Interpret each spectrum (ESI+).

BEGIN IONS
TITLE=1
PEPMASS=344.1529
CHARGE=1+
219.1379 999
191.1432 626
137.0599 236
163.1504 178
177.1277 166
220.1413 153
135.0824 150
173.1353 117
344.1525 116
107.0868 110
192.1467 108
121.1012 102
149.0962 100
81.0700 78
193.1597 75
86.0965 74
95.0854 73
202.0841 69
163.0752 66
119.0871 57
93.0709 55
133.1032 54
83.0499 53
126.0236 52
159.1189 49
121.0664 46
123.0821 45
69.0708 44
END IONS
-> Ion formula C16H26NO5S+; adduct and structure open. RT = 3.0 min.
Peak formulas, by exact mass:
- 344.1525 C16H26NO5S+ (precursor)
- 219.1379 C14H19O2+
- 193.1597 C13H21O+
- 191.1432 C13H19O+
- 177.1277 C12H17O+
- 173.1353 C10H21S+
- 163.0752 C10H11O2+
- 149.0962 C10H13O+
- 137.0599 C8H9O2+
- 121.1012 C9H13+
- 95.0854 C7H11+
- 93.0709 C7H9+
- 86.0965 C5H12N+
- 83.0499 C5H7O+
- 81.0700 C6H9+
- 69.0708 C5H9+

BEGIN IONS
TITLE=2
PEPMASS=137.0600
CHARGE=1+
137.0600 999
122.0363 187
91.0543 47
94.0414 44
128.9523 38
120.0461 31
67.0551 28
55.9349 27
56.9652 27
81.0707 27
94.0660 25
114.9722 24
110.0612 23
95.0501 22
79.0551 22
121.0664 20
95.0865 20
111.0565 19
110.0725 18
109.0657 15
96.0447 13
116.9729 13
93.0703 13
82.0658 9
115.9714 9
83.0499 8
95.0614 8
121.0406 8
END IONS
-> Ion formula C8H9O2+; adduct and structure open. RT = 2.5 min.
Peak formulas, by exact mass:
- 137.0600 C8H9O2+ (precursor)
- 122.0363 C7H6O2+•
- 109.0657 C7H9O+ (CO lost)
- 95.0501 C6H7O+ (C2H2O lost)
- 94.0414 C6H6O+•
- 93.0703 C7H9+ (CO2 lost)
- 91.0543 C7H7+ (CH2O2 lost)
- 83.0499 C5H7O+ (C3H2O lost)
- 81.0707 C6H9+ (C2O2 lost)
- 79.0551 C6H7+ (C2H2O2 lost)
- 67.0551 C5H7+ (C3H2O2 lost)

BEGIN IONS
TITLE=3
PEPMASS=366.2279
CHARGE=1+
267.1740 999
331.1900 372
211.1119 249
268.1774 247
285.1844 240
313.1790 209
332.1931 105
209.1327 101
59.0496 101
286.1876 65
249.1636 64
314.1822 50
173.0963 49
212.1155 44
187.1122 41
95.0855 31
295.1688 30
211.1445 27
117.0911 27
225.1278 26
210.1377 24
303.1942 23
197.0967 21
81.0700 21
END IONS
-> Ion C20H32NO5+, likely [M+NH4]+ of C20H28O5; structure open. Class: Prenol lipids. RT = 3.3 min.
Peak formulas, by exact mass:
- 331.1900 C20H27O4+ (H2O + NH3 lost)
- 313.1790 C20H25O3+ (2 H2O + NH3 lost)
- 285.1844 C19H25O2+ (CH7NO3 lost)
- 267.1740 C19H23O+ (CH9NO4 lost)
- 249.1636 C19H21+
- 187.1122 C13H15O+
- 173.0963 C12H13O+
- 59.0496 C3H7O+

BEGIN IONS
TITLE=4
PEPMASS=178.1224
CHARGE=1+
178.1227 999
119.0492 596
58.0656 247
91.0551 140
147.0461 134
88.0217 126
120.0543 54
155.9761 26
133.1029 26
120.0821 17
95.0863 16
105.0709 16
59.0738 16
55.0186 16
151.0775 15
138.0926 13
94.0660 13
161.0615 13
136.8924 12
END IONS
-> Ion formula C11H16NO+; adduct and structure open. RT = 3.6 min.
Peak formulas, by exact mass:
- 178.1227 C11H16NO+ (precursor)
- 119.0492 C8H7O+ (C3H9N lost)
- 91.0551 C7H7+ (C4H9NO lost)
- 58.0656 C3H8N+
Structure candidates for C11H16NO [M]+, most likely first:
- (2-formylphenyl)methyl-trimethylazanium, C[N+](C)(C)Cc1ccccc1C=O (0.16)
- trimethyl(phenacyl)azanium, C[N+](C)(C)CC(=O)c1ccccc1 (0.09)
- (3-formylphenyl)methyl-trimethylazanium, C[N+](C)(C)Cc1cccc(C=O)c1 (0.06)
- not listed (0.69)

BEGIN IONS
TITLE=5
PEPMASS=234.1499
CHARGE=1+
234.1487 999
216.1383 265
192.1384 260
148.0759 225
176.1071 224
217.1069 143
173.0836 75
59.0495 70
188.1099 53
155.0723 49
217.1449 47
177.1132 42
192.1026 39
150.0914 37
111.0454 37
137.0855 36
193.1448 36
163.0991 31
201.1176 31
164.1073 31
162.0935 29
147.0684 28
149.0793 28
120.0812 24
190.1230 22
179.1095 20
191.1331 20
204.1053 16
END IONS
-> Ion formula C14H20NO2+; adduct and structure open. RT = 2.4 min.
Peak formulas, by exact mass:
- 234.1487 C14H20NO2+ (precursor)
- 216.1383 C14H18NO+ (H2O lost)
- 192.1384 C12H18NO+ (C2H2O lost)
- 192.1026 C11H14NO2+ (C3H6 lost)
- 190.1230 C12H16NO+ (C2H4O lost)
- 176.1071 C11H14NO+ (C3H6O lost)
- 173.0836 C11H11NO+•
- 164.1073 C10H14NO+ (C4H6O lost)
- 163.0991 C10H13NO+•
- 155.0723 C11H9N+•
- 150.0914 C9H12NO+ (C5H8O lost)
- 148.0759 C9H10NO+ (C5H10O lost)
- 147.0684 C9H9NO+•
- 120.0812 C8H10N+
- 59.0495 C3H7O+

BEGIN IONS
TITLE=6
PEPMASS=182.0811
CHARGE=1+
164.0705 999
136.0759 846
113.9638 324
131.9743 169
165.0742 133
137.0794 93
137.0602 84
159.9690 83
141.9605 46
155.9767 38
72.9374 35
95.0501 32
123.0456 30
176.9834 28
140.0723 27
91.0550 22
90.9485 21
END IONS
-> Ion C9H12NO3+, likely [M+H]+ of C9H11NO3; structure open. RT = 2.4 min.
Peak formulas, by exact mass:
- 164.0705 C9H10NO2+ (H2O lost)
- 137.0602 C8H9O2+ (CH3NO lost)
- 136.0759 C8H10NO+ (CH2O2 lost)

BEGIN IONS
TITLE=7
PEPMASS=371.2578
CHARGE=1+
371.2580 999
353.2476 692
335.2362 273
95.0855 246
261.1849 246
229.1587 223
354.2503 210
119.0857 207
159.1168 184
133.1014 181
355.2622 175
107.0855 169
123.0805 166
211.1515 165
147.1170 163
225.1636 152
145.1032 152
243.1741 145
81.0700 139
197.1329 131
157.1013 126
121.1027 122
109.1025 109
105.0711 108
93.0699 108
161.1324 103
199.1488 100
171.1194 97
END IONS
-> Ion formula C24H35O3+; adduct and structure open. Class: Steroids and steroid derivatives. May be an in-source fragment. RT = 3.6 min.
Peak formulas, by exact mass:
- 371.2580 C24H35O3+ (precursor)
- 353.2476 C24H33O2+ (H2O lost)
- 335.2362 C24H31O+ (2 H2O lost)
- 261.1849 C17H25O2+
- 243.1741 C17H23O+
- 229.1587 C16H21O+
- 225.1636 C17H21+
- 199.1488 C15H19+
- 197.1329 C15H17+
- 161.1324 C12H17+
- 159.1168 C12H15+
- 157.1013 C12H13+
- 147.1170 C11H15+
- 133.1014 C10H13+
- 123.0805 C8H11O+
- 119.0857 C9H11+
- 107.0855 C8H11+
- 95.0855 C7H11+
- 93.0699 C7H9+
- 81.0700 C6H9+

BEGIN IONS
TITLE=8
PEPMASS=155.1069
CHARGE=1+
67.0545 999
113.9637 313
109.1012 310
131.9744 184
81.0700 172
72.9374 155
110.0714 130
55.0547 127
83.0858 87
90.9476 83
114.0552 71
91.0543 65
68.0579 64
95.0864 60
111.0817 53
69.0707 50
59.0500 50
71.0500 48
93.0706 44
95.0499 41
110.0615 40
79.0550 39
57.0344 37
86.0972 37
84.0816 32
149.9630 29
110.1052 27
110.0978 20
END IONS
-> Ion formula C9H15O2+; adduct and structure open. May be an in-source fragment. RT = 2.6 min.
Peak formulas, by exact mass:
- 109.1012 C8H13+ (CH2O2 lost)
- 95.0864 C7H11+ (C2H4O2 lost)
- 95.0499 C6H7O+ (C3H8O lost)
- 93.0706 C7H9+ (C2H6O2 lost)
- 91.0543 C7H7+ (C2H8O2 lost)
- 83.0858 C6H11+ (C3H4O2 lost)
- 81.0700 C6H9+ (C3H6O2 lost)
- 71.0500 C4H7O+ (C5H8O lost)
- 69.0707 C5H9+ (C4H6O2 lost)
- 67.0545 C5H7+ (C4H8O2 lost)
- 59.0500 C3H7O+ (C6H8O lost)
- 55.0547 C4H7+

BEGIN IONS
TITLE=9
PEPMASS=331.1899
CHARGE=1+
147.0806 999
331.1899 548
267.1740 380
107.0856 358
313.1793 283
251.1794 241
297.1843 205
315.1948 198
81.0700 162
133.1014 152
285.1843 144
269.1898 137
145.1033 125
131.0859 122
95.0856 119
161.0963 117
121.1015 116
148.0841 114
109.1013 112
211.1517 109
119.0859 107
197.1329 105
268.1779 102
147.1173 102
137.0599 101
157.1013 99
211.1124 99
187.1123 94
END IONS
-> Ion C20H27O4+, likely [M+H]+ of C20H26O4; structure open. RT = 3.2 min.
Peak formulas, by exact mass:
- 331.1899 C20H27O4+ (precursor)
- 313.1793 C20H25O3+ (H2O lost)
- 285.1843 C19H25O2+ (CH2O2 lost)
- 269.1898 C19H25O+ (CH2O3 lost)
- 267.1740 C19H23O+ (CH2O2 + H2O lost)
- 251.1794 C19H23+ (CH4O4 lost)
- 211.1124 C15H15O+
- 197.1329 C15H17+
- 187.1123 C13H15O+
- 161.0963 C11H13O+
- 157.1013 C12H13+
- 147.1173 C11H15+
- 147.0806 C10H11O+
- 137.0599 C8H9O2+
- 133.1014 C10H13+
- 131.0859 C10H11+
- 121.1015 C9H13+
- 119.0859 C9H11+
- 109.1013 C8H13+
- 107.0856 C8H11+
- 95.0856 C7H11+
- 81.0700 C6H9+
Structure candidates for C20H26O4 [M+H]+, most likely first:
- 15-Hydroxy-7-oxodehydroabietic acid, CC(C)(O)c1ccc2c(c1)C(=O)CC1C(C)(C(=O)O)CCCC21C (0.14)
- not listed (0.86)

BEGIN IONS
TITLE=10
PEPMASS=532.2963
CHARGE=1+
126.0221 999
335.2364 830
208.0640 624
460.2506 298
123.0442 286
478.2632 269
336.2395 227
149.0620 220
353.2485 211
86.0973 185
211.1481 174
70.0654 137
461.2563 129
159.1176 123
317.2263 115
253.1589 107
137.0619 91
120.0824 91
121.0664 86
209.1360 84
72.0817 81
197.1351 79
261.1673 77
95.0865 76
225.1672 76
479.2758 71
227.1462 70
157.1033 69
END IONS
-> Ion C26H46NO8S+, likely [M+H]+ of C26H45NO8S; structure open. Class: Steroids and steroid derivatives. RT = 3.0 min.
Peak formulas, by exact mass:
- 478.2632 C26H40NO5S+ (3 H2O lost)
- 460.2506 C26H38NO4S+ (H8O4 lost)
- 353.2485 C24H33O2+
- 335.2364 C24H31O+
- 317.2263 C24H29+
- 261.1673 C17H25S+
- 253.1589 C18H21O+
- 227.1462 C13H23OS+
- 225.1672 C14H25S+
- 211.1481 C16H19+
- 209.1360 C13H21S+
- 208.0640 C7H14NO4S+
- 197.1351 C12H21S+
- 159.1176 C12H15+
- 126.0221 C2H8NO3S+
- 123.0442 C7H7O2+
- 95.0865 C7H11+
- 86.0973 C5H12N+
- 72.0817 C4H10N+
- 70.0654 C4H8N+
Structure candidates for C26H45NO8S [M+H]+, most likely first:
- CC(CCC(=O)NCCS(=O)(=O)O)C1CCC2(O)C3C(O)CC4CC(O)CC(O)C4(C)C3CCC12C (0.04)
- CC(CCC(=O)NCCS(=O)(=O)O)C1CCC2C3C(O)C(O)C4CC(O)CCC4(C)C3CC(O)C12C (in silico) (0.03)
- CC(CCC(=O)NCCS(=O)(=O)O)C1C(O)CC2C3C(O)C(O)C4CC(O)CCC4(C)C3CCC21C (in silico) (0.03)
- not listed (0.90)

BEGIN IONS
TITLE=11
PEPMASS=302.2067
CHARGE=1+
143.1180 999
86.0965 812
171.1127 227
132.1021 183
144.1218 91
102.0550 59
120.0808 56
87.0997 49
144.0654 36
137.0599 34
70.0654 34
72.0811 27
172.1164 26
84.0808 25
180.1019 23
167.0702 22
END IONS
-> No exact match. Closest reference: Gly-Ile, CCC(C)C(NC(=O)CN)C(=O)O ([M+H]+ 189.1234), shifted by +113.0841 (+C6H11NO). So [M+H]+ of C14H27N3O4. The scaffold is a hypothesis. RT = 2.4 min.
Peak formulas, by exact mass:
- 171.1127 C8H15N2O2+
- 144.0654 C6H10NO3+
- 143.1180 C7H15N2O+
- 132.1021 C6H14NO2+
- 120.0808 C8H10N+
- 102.0550 C4H8NO2+
- 86.0965 C5H12N+
- 84.0808 C5H10N+
- 72.0811 C4H10N+
- 70.0654 C4H8N+

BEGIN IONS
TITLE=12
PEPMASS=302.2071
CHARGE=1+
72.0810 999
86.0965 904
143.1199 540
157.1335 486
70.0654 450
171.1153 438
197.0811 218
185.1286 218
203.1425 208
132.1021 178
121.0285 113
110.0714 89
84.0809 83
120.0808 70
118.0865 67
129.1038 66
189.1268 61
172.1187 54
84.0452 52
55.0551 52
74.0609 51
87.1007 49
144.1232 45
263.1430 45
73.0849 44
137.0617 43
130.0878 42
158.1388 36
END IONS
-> Ion C14H28N3O4+, likely [M+H]+ of C14H27N3O4; structure open. RT = 1.9 min.
Peak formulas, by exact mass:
- 203.1425 C12H17N3+•
- 189.1268 C13H17O+
- 185.1286 C9H17N2O2+
- 157.1335 C8H17N2O+
- 132.1021 C6H14NO2+
- 121.0285 C7H5O2+
- 120.0808 C8H10N+
- 118.0865 C5H12NO2+
- 110.0714 C5H8N3+
- 86.0965 C5H12N+
- 84.0809 C5H10N+
- 84.0452 C4H6NO+
- 74.0609 C3H8NO+
- 72.0810 C4H10N+
- 70.0654 C4H8N+
- 55.0551 C4H7+

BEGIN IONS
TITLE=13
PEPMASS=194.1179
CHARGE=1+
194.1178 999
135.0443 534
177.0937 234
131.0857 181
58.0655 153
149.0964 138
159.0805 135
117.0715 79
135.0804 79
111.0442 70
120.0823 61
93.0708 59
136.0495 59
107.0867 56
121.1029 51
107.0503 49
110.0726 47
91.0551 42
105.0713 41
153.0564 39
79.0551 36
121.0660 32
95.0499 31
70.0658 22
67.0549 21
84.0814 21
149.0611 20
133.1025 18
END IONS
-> Ion formula C11H16NO2+; adduct and structure open. RT = 2.2 min.
Peak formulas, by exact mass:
- 194.1178 C11H16NO2+ (precursor)
- 159.0805 C11H11O+ (H2O + NH3 lost)
- 149.0964 C10H13O+ (CH3NO lost)
- 135.0804 C9H11O+ (C2H5NO lost)
- 135.0443 C8H7O2+ (C3H9N lost)
- 131.0857 C10H11+ (CH5NO2 lost)
- 111.0442 C6H7O2+ (C5H9N lost)
- 95.0499 C6H7O+ (C5H9NO lost)
- 93.0708 C7H9+
- 91.0551 C7H7+
- 79.0551 C6H7+
- 70.0658 C4H8N+
- 58.0655 C3H8N+

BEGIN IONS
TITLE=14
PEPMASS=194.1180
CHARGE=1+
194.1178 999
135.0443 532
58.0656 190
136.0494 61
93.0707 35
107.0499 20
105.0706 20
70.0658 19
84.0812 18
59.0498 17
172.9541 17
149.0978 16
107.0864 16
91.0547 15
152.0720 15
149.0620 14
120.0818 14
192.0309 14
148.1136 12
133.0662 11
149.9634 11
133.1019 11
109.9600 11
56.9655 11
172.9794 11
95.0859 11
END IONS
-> Ion formula C11H16NO2+; adduct and structure open. RT = 2.0 min.
Peak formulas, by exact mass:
- 194.1178 C11H16NO2+ (precursor)
- 135.0443 C8H7O2+ (C3H9N lost)
- 93.0707 C7H9+
- 58.0656 C3H8N+

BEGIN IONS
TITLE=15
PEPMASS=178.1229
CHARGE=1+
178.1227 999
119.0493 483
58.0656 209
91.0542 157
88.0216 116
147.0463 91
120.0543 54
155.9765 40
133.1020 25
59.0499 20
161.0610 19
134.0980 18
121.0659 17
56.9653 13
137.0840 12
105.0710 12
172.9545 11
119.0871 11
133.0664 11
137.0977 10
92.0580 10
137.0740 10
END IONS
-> Ion formula C11H16NO+; adduct and structure open. RT = 3.0 min.
Peak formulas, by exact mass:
- 178.1227 C11H16NO+ (precursor)
- 133.1020 C10H13+ (CH3NO lost)
- 119.0493 C8H7O+ (C3H9N lost)
- 91.0542 C7H7+ (C4H9NO lost)
- 59.0499 C3H7O+
- 58.0656 C3H8N+
Structure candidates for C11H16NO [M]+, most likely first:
- (3-formylphenyl)methyl-trimethylazanium, C[N+](C)(C)Cc1cccc(C=O)c1 (0.28)
- (2-formylphenyl)methyl-trimethylazanium, C[N+](C)(C)Cc1ccccc1C=O (0.27)
- trimethyl(phenacyl)azanium, C[N+](C)(C)CC(=O)c1ccccc1 (0.16)
- (4-formylphenyl)methyl-trimethylazanium, C[N+](C)(C)Cc1ccc(C=O)cc1 (0.04)
- not listed (0.25)

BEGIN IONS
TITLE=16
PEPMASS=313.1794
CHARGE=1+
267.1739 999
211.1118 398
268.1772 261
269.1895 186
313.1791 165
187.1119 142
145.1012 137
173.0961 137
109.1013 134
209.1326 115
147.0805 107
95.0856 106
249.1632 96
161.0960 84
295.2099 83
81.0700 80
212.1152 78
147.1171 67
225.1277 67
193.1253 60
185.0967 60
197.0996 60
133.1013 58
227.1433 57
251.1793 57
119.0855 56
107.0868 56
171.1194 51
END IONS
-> Ion formula C20H25O3+; adduct and structure open. RT = 3.5 min.
Peak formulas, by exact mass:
- 313.1791 C20H25O3+ (precursor)
- 269.1895 C19H25O+ (CO2 lost)
- 267.1739 C19H23O+ (CH2O2 lost)
- 251.1793 C19H23+ (CH2O3 lost)
- 249.1632 C19H21+ (CH2O2 + H2O lost)
- 227.1433 C16H19O+ (C4H6O2 lost)
- 225.1277 C16H17O+ (C4H8O2 lost)
- 211.1118 C15H15O+
- 209.1326 C16H17+
- 187.1119 C13H15O+
- 185.0967 C13H13O+
- 173.0961 C12H13O+
- 161.0960 C11H13O+
- 147.1171 C11H15+
- 147.0805 C10H11O+
- 145.1012 C11H13+
- 133.1013 C10H13+
- 119.0855 C9H11+
- 109.1013 C8H13+
- 95.0856 C7H11+
- 81.0700 C6H9+

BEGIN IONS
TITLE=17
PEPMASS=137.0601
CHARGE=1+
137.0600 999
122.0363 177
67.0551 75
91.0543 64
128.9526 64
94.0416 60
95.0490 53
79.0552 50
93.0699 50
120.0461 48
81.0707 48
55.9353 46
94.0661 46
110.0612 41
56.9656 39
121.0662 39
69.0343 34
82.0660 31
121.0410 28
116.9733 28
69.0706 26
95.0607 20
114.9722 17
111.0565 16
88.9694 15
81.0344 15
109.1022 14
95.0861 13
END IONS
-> Ion formula C8H9O2+; adduct and structure open. RT = 3.0 min.
Peak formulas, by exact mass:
- 137.0600 C8H9O2+ (precursor)
- 122.0363 C7H6O2+•
- 95.0490 C6H7O+ (C2H2O lost)
- 94.0416 C6H6O+•
- 93.0699 C7H9+ (CO2 lost)
- 91.0543 C7H7+ (CH2O2 lost)
- 81.0707 C6H9+ (C2O2 lost)
- 81.0344 C5H5O+ (C3H4O lost)
- 79.0552 C6H7+ (C2H2O2 lost)
- 69.0343 C4H5O+ (C4H4O lost)
- 67.0551 C5H7+ (C3H2O2 lost)

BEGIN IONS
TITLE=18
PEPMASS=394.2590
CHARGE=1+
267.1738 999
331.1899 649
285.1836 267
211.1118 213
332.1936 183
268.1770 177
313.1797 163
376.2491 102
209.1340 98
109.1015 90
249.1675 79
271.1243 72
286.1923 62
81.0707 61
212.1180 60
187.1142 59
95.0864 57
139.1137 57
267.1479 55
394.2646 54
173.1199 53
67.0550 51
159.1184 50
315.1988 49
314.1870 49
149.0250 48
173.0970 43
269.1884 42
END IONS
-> Ion formula C22H36NO5+; adduct and structure open. Class: Prenol lipids. RT = 3.5 min.
Peak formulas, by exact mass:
- 376.2491 C22H34NO4+ (H2O lost)
- 331.1899 C20H27O4+ (C2H9NO lost)
- 313.1797 C20H25O3+ (C2H11NO2 lost)
- 285.1836 C19H25O2+
- 267.1738 C19H23O+
- 211.1118 C15H15O+
- 173.0970 C12H13O+
- 109.1015 C8H13+
- 95.0864 C7H11+
- 81.0707 C6H9+
- 67.0550 C5H7+

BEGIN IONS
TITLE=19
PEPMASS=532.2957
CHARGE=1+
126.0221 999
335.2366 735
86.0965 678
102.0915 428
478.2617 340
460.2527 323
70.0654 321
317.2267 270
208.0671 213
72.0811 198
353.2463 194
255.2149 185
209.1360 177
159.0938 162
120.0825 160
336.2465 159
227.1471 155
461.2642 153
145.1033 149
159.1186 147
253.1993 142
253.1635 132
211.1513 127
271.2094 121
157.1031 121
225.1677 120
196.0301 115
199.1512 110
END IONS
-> Ion C26H46NO8S+, likely [M+H]+ of C26H45NO8S; structure open. Class: Steroids and steroid derivatives. RT = 2.8 min.
Peak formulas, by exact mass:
- 478.2617 C26H40NO5S+ (3 H2O lost)
- 460.2527 C26H38NO4S+ (H8O4 lost)
- 353.2463 C24H33O2+
- 335.2366 C24H31O+
- 317.2267 C24H29+
- 271.2094 C16H31OS+
- 255.2149 C16H31S+
- 253.1993 C16H29S+
- 227.1471 C13H23OS+
- 225.1677 C14H25S+
- 211.1513 C13H23S+
- 209.1360 C13H21S+
- 199.1512 C12H23S+
- 126.0221 C2H8NO3S+
- 102.0915 C5H12NO+
- 86.0965 C5H12N+
- 72.0811 C4H10N+
- 70.0654 C4H8N+
Structure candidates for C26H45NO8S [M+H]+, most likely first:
- CC(CCC(=O)NCCS(=O)(=O)O)C1CCC2(O)C3C(O)CC4CC(O)CC(O)C4(C)C3CCC12C (0.04)
- CC(CCC(=O)NCCS(=O)(=O)O)C1CCC2C3C(O)C(O)C4CC(O)CCC4(C)C3CC(O)C12C (in silico) (0.03)
- CC(CCC(=O)NCCS(=O)(=O)O)C1C(O)CC2C3C(O)C(O)C4CC(O)CCC4(C)C3CCC21C (in silico) (0.03)
- not listed (0.90)

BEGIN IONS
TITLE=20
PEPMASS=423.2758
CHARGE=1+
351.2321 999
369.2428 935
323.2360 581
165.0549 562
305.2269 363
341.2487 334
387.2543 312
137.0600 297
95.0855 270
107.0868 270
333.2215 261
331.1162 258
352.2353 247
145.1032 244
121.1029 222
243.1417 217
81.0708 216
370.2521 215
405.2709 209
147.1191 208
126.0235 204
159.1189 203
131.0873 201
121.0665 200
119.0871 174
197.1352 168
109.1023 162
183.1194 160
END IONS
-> Ion C24H39O6+, likely [M+H]+ of C24H38O6; structure open. Class: Steroids and steroid derivatives. RT = 3.3 min.
Peak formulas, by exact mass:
- 387.2543 C24H35O4+ (2 H2O lost)
- 370.2521 C24H34O3+•
- 369.2428 C24H33O3+ (3 H2O lost)
- 351.2321 C24H31O2+ (H8O4 lost)
- 341.2487 C23H33O2+ (CH6O4 lost)
- 333.2215 C24H29O+ (H10O5 lost)
- 323.2360 C23H31O+
- 305.2269 C23H29+
- 165.0549 C9H9O3+
- 137.0600 C8H9O2+
- 95.0855 C7H11+
- 81.0708 C6H9+
Structure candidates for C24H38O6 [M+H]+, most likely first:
- CC(CCC(=O)O)C1CCC2C3C(=O)C(O)C4CC(O)CCC4(C)C3CC(O)C12C (0.09)
- CC(CCC(=O)O)C1CCC2C3C(O)CC4CC(O)CCC4(C)C3C(=O)C(O)C12C (0.08)
- not listed (0.83)

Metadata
Species: Mus musculus
MS platform: Q-Exactive
Preparation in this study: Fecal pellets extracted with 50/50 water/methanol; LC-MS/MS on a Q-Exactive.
Dose: 8 weeks
Setting: In chamber
Latitude and longitude as deposited: 32.84 N, 117.26 W
Cage: 1
Time: collection 17
Extract: 50/50 water/methanol
Treatment: intermittent hypoxia (IHH)
Genotype: LDLR knockout
Material: feces
Medium: high-fat diet
Title: Mouse Fecal Metabolites
